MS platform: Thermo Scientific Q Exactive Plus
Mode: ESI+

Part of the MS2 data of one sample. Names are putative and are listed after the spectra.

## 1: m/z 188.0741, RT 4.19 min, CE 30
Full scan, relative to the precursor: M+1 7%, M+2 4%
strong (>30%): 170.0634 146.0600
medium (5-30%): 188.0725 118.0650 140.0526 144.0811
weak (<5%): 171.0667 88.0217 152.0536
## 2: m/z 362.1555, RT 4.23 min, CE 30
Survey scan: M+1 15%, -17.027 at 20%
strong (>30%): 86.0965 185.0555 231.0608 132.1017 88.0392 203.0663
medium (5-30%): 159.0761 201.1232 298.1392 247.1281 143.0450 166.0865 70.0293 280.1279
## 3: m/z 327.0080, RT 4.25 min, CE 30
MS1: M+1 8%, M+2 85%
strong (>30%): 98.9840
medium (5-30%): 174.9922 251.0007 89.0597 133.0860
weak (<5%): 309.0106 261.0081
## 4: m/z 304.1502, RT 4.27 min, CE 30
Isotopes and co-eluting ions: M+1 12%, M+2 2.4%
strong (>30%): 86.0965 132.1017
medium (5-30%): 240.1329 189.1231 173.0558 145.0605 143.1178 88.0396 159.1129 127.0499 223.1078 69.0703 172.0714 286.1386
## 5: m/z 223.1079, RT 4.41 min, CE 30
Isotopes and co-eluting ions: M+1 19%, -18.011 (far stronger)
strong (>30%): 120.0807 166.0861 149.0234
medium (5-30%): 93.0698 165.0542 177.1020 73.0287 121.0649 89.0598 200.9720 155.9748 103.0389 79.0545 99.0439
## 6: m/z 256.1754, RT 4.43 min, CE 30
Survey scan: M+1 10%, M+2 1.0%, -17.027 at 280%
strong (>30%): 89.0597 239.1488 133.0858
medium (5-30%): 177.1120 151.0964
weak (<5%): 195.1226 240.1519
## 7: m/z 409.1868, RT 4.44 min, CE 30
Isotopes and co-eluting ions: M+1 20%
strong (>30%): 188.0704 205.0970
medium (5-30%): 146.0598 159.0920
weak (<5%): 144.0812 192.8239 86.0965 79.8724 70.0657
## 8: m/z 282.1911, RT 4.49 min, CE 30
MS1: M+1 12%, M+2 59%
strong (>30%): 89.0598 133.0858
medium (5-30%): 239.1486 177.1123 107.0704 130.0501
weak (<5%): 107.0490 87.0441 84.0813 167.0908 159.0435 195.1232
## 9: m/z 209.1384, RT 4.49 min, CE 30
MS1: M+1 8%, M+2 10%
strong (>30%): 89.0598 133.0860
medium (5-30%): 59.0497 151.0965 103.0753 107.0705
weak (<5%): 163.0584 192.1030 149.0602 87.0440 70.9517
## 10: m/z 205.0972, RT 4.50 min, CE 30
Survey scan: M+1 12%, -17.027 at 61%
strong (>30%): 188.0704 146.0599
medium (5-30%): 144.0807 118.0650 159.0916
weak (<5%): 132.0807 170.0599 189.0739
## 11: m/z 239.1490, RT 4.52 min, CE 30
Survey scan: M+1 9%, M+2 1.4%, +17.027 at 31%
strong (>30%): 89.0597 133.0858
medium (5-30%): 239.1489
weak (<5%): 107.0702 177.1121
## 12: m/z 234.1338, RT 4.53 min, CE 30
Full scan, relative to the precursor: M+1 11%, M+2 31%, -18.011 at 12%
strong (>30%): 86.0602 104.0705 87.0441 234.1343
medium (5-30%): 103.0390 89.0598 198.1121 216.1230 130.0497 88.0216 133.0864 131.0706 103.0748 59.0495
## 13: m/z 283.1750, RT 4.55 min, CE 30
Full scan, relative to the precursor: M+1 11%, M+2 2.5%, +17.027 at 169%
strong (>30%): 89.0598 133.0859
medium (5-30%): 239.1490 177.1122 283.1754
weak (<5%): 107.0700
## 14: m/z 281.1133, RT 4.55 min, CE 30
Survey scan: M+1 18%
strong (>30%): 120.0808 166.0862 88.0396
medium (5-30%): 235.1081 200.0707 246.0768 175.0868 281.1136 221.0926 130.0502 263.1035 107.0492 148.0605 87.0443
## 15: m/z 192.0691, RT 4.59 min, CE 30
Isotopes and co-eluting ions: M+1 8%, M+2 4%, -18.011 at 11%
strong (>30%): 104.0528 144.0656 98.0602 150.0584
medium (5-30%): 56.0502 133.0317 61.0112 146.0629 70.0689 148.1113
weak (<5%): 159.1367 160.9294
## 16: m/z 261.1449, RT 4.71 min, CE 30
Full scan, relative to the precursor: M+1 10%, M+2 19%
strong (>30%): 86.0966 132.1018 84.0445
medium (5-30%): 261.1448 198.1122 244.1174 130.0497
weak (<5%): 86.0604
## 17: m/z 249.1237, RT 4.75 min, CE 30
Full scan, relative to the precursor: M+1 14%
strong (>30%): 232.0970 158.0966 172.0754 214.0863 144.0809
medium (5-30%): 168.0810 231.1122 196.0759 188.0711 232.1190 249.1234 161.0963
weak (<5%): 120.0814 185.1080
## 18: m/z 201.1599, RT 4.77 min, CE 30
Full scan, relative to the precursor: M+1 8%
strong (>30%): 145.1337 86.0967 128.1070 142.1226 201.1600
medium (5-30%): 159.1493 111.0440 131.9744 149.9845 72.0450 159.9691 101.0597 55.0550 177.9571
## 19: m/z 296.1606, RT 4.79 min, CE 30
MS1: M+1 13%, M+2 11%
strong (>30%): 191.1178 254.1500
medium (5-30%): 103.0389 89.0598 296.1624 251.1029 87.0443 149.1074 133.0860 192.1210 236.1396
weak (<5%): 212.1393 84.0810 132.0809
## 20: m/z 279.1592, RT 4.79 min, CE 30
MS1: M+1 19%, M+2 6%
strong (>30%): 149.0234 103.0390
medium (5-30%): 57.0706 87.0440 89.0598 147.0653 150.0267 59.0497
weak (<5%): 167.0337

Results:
1 (188.0741): C8H14NO2S+; most likely C8H13NO2S as [M+H]+. No structure assigned. Likely class: Azoles.
Fragment ions: 118.0650 C8H8N+ loss of H6O2S; 140.0526 C7H10NS+ loss of CH4O2; 170.0634 C8H12NOS+ loss of H2O; 188.0725 C8H14NO2S+ precursor
2 (362.1555): C14H24N3O8+; most likely C14H23N3O8 as [M+H]+. No structure assigned. Likely class: Polypeptides.
Structure candidates for C14H23N3O8 [M+H]+, most likely first: Asp-Asp-Leu, CC(C)CC(NC(=O)C(CC(=O)O)NC(=O)C(N)CC(=O)O)C(=O)O 0.12; Asp-Asp-Ile, CCC(C)C(NC(=O)C(CC(=O)O)NC(=O)C(N)CC(=O)O)C(=O)O 0.12; other 0.76
Fragment ions: 70.0293 C3H4NO+; 86.0965 C5H12N+; 88.0392 C3H6NO2+; 132.1017 C6H14NO2+; 143.0450 C5H7N2O3+; 159.0761 C6H11N2O3+; 166.0865 C9H12NO2+ loss of C5H12N2O6; 185.0555 C7H9N2O4+ loss of C7H15NO4; 201.1232 C9H17N2O3+ loss of C5H7NO5; 203.0663 C7H11N2O5+ loss of C7H13NO3; 231.0608 C8H11N2O6+ loss of C6H13NO2; 247.1281 C10H19N2O5+ loss of C4H5NO3; 298.1392 C13H20N3O5+ loss of CH2O2 + H2O
3 (327.0080): Ion formula C9H19Cl3O4P+; adduct and structure open. Likely class: Organic phosphoric acids and derivatives.
Structure candidates for C9H18Cl3O4P [M+H]+, most likely first: Tris(1-chloro-2-propyl)phosphate, CC(CCl)OP(=O)(OC(C)CCl)OC(C)CCl 0.28; bis(1-chloropropan-2-yl) 2-chloropropyl phosphate, CC(Cl)COP(=O)(OC(C)CCl)OC(C)CCl 0.05; Tris(2-chloropropyl) phosphate, CC(Cl)COP(=O)(OCC(C)Cl)OCC(C)Cl 0.04; other 0.63
4 (304.1502): C12H22N3O6+; most likely C12H21N3O6 as [M+H]+. No structure assigned. Likely class: Polypeptides.
Structure candidates for C12H21N3O6 [M+H]+, most likely first: Asp-Gly-Leu, CC(C)CC(NC(=O)CNC(=O)C(N)CC(=O)O)C(=O)O 0.16; Asp-Gly-Ile, CCC(C)C(NC(=O)CNC(=O)C(N)CC(=O)O)C(=O)O 0.09; other 0.75
Fragment ions: 69.0703 C5H9+; 86.0965 C5H12N+; 88.0396 C3H6NO2+; 127.0499 C5H7N2O2+ loss of C7H15NO4; 132.1017 C6H14NO2+ loss of C6H8N2O4; 143.1178 C7H15N2O+ loss of C5H7NO5; 145.0605 C5H9N2O3+ loss of C7H13NO3; 159.1129 C7H15N2O2+ loss of C5H7NO4; 172.0714 C6H10N3O3+ loss of C6H12O3; 173.0558 C6H9N2O4+ loss of C6H13NO2; 189.1231 C8H17N2O3+ loss of C4H5NO3; 223.1078 C11H15N2O3+ loss of CH7NO3; 286.1386 C12H20N3O5+ loss of H2O
5 (223.1079): C11H14N2O3, [M+H]+: Glycyl-L-phenylalanine or an isomer (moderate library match). NCC(=O)NC(Cc1ccccc1)C(=O)O. Class: Organic acids and derivatives / Carboxylic acids and derivatives.
Fragment ions: 79.0545 C6H7+ loss of C5H8N2O3; 93.0698 C7H9+ loss of C4H6N2O3; 120.0807 C8H10N+ loss of C3H5NO3; 121.0649 C8H9O+ loss of C3H6N2O2; 165.0542 C9H9O3+ loss of C2H6N2; 166.0861 C9H12NO2+ loss of C2H3NO; 177.1020 C10H13N2O+ loss of CH2O2
6 (256.1754): pentaethylene glycol, OCCOCCOCCOCCOCCO; C10H22O6, [M+NH4]+. No standard was run. Likely class: Organooxygen compounds.
Structure candidates for C10H22O6 [M+NH4]+, most likely first: pentaethylene glycol, OCCOCCOCCOCCOCCO 0.91; other 0.09
Fragment ions: 89.0597 C4H9O2+ loss of C6H17NO4; 151.0964 C6H15O4+ loss of C4H11NO2; 177.1120 C8H17O4+ loss of C2H9NO2; 239.1488 C10H23O6+ loss of NH3
7 (409.1868): Ion formula C22H25N4O4+; adduct and structure open. Likely class: Indoles and derivatives.
Structure candidates for C11H12N2O2 [2M+H]+, most likely first: Tryptophan, NC(Cc1c[nH]c2ccccc12)C(=O)O 0.30; other 0.70
Fragment ions: 146.0598 C9H8NO+; 159.0920 C10H11N2+; 188.0704 C11H10NO2+; 205.0970 C11H13N2O2+
8 (282.1911): Ion formula C12H28NO6+; adduct and structure open.
Fragment ions: 87.0441 C4H7O2+ loss of C8H21NO4; 89.0598 C4H9O2+ loss of C8H19NO4; 107.0490 C7H7O+ loss of C5H21NO5; 107.0704 C4H11O3+ loss of C8H17NO3; 130.0501 C5H8NO3+ loss of C7H20O3; 177.1123 C8H17O4+ loss of C4H11NO2; 239.1486 C10H23O6+ loss of C2H5N
9 (209.1384): Ion formula C9H21O5+; adduct and structure open. Likely class: Organooxygen compounds.
Fragment ions: 59.0497 C3H7O+ loss of C6H14O4; 89.0598 C4H9O2+ loss of C5H12O3; 103.0753 C5H11O2+ loss of C4H10O3; 107.0705 C4H11O3+ loss of C5H10O2; 151.0965 C6H15O4+ loss of C3H6O
10 (205.0972): Level 2: Tryptophan | C11H12N2O2 | [M+H]+ | NC(Cc1c[nH]c2ccccc12)C(=O)O Alternative with the same formula: O=C(O)CNCc1c[nH]c2ccccc12. Belongs to Organoheterocyclic compounds > Indoles and derivatives.
Fragment ions: 118.0650 C8H8N+ loss of C3H5NO2; 132.0807 C9H10N+ loss of C2H3NO2; 144.0807 C10H10N+ loss of CH3NO2; 146.0599 C9H8NO+ loss of C2H5NO; 159.0916 C10H11N2+ loss of CH2O2; 170.0599 C11H8NO+ loss of H2O + NH3; 188.0704 C11H10NO2+ loss of NH3
11 (239.1490): Ion formula C10H23O6+; adduct and structure open. Likely class: Organooxygen compounds.
Fragment ions: 89.0597 C4H9O2+ loss of C6H14O4; 239.1489 C10H23O6+ precursor
12 (234.1338): Level 3: C10H19NO5 | [M+H]+ | Hopantenic acid or isomer | CC(C)(CO)C(O)C(=O)NCCCC(=O)O. Belongs to Carboxylic acids and derivatives.
Fragment ions: 59.0495 C3H7O+ loss of C7H13NO4; 86.0602 C4H8NO+ loss of C6H12O4; 87.0441 C4H7O2+ loss of C6H13NO3; 103.0748 C5H11O2+ loss of C5H9NO3; 104.0705 C4H10NO2+ loss of C6H10O3; 130.0497 C5H8NO3+ loss of C5H12O2; 131.0706 C6H11O3+ loss of C4H9NO2; 198.1121 C10H16NO3+ loss of 2 H2O; 216.1230 C10H18NO4+ loss of H2O; 234.1343 C10H20NO5+ precursor
13 (283.1750): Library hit: Hexaethylene glycol; C12H26O7; [M+H]+; OCCOCCOCCOCCOCCOCCO. (Organic oxygen compounds / Organooxygen compounds).
Fragment ions: 89.0598 C4H9O2+ loss of C8H18O5; 177.1122 C8H17O4+ loss of C4H10O3; 239.1490 C10H23O6+ loss of C2H4O; 283.1754 C12H27O7+ precursor
14 (281.1133): Neutral formula C13H16N2O5 ([M+H]+); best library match Asp-Phe, SMILES NC(CC(=O)O)C(O)=NC(Cc1ccccc1)C(=O)O. Compound class: Carboxylic acids and derivatives.
Fragment ions: 88.0396 C3H6NO2+ loss of C10H11NO3; 120.0808 C8H10N+ phenylalanine immonium; 166.0862 C9H12NO2+ loss of C4H5NO3; 175.0868 C10H11N2O+ loss of C3H6O4; 200.0707 C12H10NO2+ loss of CH7NO3; 221.0926 C11H13N2O3+ loss of C2H4O2; 235.1081 C12H15N2O3+ loss of CH2O2; 246.0768 C13H12NO4+ loss of H2O + NH3; 263.1035 C13H15N2O4+ loss of H2O; 281.1136 C13H17N2O5+ precursor
15 (192.0691): Neutral formula C7H13NO3S ([M+H]+); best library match N-acetyl-dl-methionine, SMILES CSCCC(NC(C)=O)C(=O)O. Alternative with the same formula: CCCC(=O)NC(CS)C(=O)O. Belongs to Organic acids and derivatives > Carboxylic acids and derivatives.
Fragment ions: 56.0502 C3H6N+ loss of C4H8O3S; 61.0112 C2H5S+ loss of C5H9NO3; 98.0602 C5H8NO+ loss of C2H6O2S; 104.0528 C4H10NS+ loss of C3H4O3; 133.0317 C5H9O2S+ loss of C2H5NO; 144.0656 C6H10NO3+ loss of CH4S; 146.0629 C6H12NOS+ loss of CH2O2; 150.0584 C5H12NO2S+ loss of C2H2O
16 (261.1449): gamma-Glutamylleucine, C11H20N2O5, [M+H]+, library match (level 2). SMILES CC(C)CC(NC(=O)CCC(N)C(=O)O)C(=O)O Isomers are not excluded. Compound class: Carboxylic acids and derivatives.
Fragment ions: 84.0445 C4H6NO+ loss of C7H15NO4; 86.0604 C4H8NO+ loss of C7H13NO4; 86.0966 C5H12N+ loss of C6H9NO5; 130.0497 C5H8NO3+ loss of C6H13NO2; 132.1018 C6H14NO2+ loss of C5H7NO3; 198.1122 C10H16NO3+ loss of CH5NO2; 244.1174 C11H18NO5+ loss of NH3; 261.1448 C11H21N2O5+ precursor
17 (249.1237): C13H17N2O3+; most likely C13H16N2O3 as [M+H]+. No structure assigned.
Structure candidates for C13H16N2O3 [M+H]+, most likely first: 2-amino-3-[2-(2-hydroxyethyl)-1H-indol-3-yl]propanoic acid, NC(Cc1c(CCO)[nH]c2ccccc12)C(=O)O 0.19; NC(CC12OCCC1Nc1ccccc12)C(=O)O 0.03; NC(CC12CCOC1Nc1ccccc12)C(=O)O 0.03; other 0.75
Fragment ions: 120.0814 C8H10N+ loss of C5H7NO3; 144.0809 C10H10N+ loss of C3H7NO3; 158.0966 C11H12N+ loss of C2H5NO3; 161.0963 C11H13O+ loss of C2H4N2O2; 168.0810 C12H10N+ loss of CH7NO3; 172.0754 C11H10NO+ loss of C2H7NO2; 185.1080 C12H13N2+ loss of CH2O2 + H2O; 188.0711 C11H10NO2+ loss of C2H7NO; 196.0759 C13H10NO+ loss of 2 H2O + NH3; 214.0863 C13H12NO2+ loss of H2O + NH3; 231.1122 C13H15N2O2+ loss of H2O; 232.0970 C13H14NO3+ loss of NH3; 249.1234 C13H17N2O3+ precursor
18 (201.1599): Level 3: C10H20N2O2 | [M+H]+ | CCC(=O)NCCCCCNC(C)=O or isomer.
Fragment ions: 72.0450 C3H6NO+ loss of C7H15NO; 86.0967 C5H12N+ loss of C5H9NO2; 128.1070 C7H14NO+ loss of C3H7NO; 142.1226 C8H16NO+ loss of C2H5NO; 145.1337 C7H17N2O+ loss of C3H4O; 159.1493 C8H19N2O+ loss of C2H2O; 201.1600 C10H21N2O2+ precursor
19 (296.1606): Best ion formula, uncertain: C14H22N3O4+. Another ion of the same compound would help confirm this.
Fragment ions: 84.0810 C5H10N+; 87.0443 C4H7O2+; 103.0389 C4H7O3+ loss of C10H15N3O; 149.1074 C9H13N2+ loss of C5H9NO4; 191.1178 C11H15N2O+ loss of C3H7NO3; 212.1393 C10H18N3O2+ loss of C4H4O2; 236.1396 C12H18N3O2+ loss of C2H4O2; 251.1029 C12H15N2O4+ loss of C2H7N; 254.1500 C12H20N3O3+ loss of C2H2O; 296.1624 C14H22N3O4+ precursor
20 (279.1592): C16H23O4+; most likely C16H22O4 as [M+H]+. No structure assigned. Likely class: Benzene and substituted derivatives.
Structure candidates for C16H22O4 [M+H]+, most likely first: Dibutyl phthalate, CCCCOC(=O)c1ccccc1C(=O)OCCCC 0.30; Diisobutyl phthalate, CC(C)COC(=O)c1ccccc1C(=O)OCC(C)C 0.07; other 0.63
Fragment ions: 57.0706 C4H9+; 59.0497 C3H7O+; 87.0440 C4H7O2+ loss of C12H16O2; 103.0390 C4H7O3+ loss of C12H16O; 147.0653 C6H11O4+ loss of C10H12; 149.0234 C8H5O3+ loss of C8H18O
